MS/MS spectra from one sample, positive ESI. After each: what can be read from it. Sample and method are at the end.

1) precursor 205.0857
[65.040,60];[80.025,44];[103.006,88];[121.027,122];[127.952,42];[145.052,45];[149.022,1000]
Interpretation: Composition C12H13O3+; not identified further. Likely class: Benzene and substituted derivatives. (p = 1.00). RT = 184 s.
Fragment ions: 121.027 C7H5O2+ | 149.022 C8H5O3+

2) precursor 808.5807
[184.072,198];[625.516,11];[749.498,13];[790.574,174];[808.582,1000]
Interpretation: PC 38:5, C46H82NO8P, [M+H]+; phosphatidylcholine by its class-specific fragments. Only the total of carbons and double bonds is known. RT = 307 s.
Fragment ions: 184.072 C5H15NO4P+ | 790.574 C46H81NO7P+ | 808.582 C46H83NO8P+ (precursor)

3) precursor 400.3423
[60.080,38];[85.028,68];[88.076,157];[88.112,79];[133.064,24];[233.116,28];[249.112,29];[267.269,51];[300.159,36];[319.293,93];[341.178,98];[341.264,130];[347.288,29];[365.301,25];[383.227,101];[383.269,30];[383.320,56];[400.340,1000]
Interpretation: Lipid: CAR 16:0 (C23H45NO4, [M+H]+). RT = 84 s.
Fragment ions: 60.080 C3H10N+ | 85.028 C4H5O2+ | 88.076 C4H10NO+ | 88.112 C5H14N+ | 133.064 C9H9O+ | 267.269 C18H35O+ | 365.301 C23H41O3+ | 400.340 C23H46NO4+ (precursor)

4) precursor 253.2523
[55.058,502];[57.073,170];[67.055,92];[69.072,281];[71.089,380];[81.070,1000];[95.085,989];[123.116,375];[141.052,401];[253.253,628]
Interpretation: Composition C17H33O+; not identified further. Possibly formed in the source. (p = 0.94). RT = 189 s.
Fragment ions: 67.055 C5H7+ | 81.070 C6H9+ | 95.085 C7H11+ | 123.116 C9H15+ | 253.253 C17H33O+ (precursor)

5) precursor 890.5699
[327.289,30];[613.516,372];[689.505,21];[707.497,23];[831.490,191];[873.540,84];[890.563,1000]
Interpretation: The ion is best explained as C46H85NO13P+. RT = 335 s.
Fragment ions: 327.289 C20H39O3+ | 613.516 C40H69O4+ | 873.540 C46H82O13P+ | 890.563 C46H85NO13P+ (precursor)

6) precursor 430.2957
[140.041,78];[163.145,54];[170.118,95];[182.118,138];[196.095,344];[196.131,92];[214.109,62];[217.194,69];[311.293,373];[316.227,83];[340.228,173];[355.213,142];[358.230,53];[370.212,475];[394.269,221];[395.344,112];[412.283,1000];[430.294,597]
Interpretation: Best ion formula, uncertain: C26H40NO4+. (p = 0.71). RT = 117 s.
Fragment ions: 170.118 C9H16NO2+ | 182.118 C10H16NO2+ | 196.095 C10H14NO3+ | 217.194 C16H25+ | 316.227 C20H30NO2+ | 340.228 C22H30NO2+ | 355.213 C22H29NO3+• | 370.212 C23H30O4+• | 412.283 C26H38NO3+ | 430.294 C26H40NO4+ (precursor)

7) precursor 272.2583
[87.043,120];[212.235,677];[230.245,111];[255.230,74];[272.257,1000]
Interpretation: C16H34NO2+; most likely C16H33NO2 as [M+H]+. No structure assigned. (p = 0.97). RT = 79 s.
Fragment ions: 87.043 C4H7O2+ | 212.235 C14H30N+ | 255.230 C16H31O2+ | 272.257 C16H34NO2+ (precursor)
Chance of each structure for C16H33NO2 [M+H]+: CCCCCCCCCCCCNCCOC(C)=O (in silico), p=0.13 | none of these, p=0.87

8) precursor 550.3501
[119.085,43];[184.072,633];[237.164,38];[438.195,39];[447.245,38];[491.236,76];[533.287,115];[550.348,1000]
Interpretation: Composition C27H53NO8P+; not identified further. (p = 0.97). RT = 110 s.
Fragment ions: 119.085 C9H11+ | 184.072 C5H15NO4P+ | 237.164 C18H21+ | 550.348 C27H53NO8P+ (precursor)

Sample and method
Organism or sample type: Ovis aries
Treatment: gestational BPA
Material: plasma
Dose: high
Project: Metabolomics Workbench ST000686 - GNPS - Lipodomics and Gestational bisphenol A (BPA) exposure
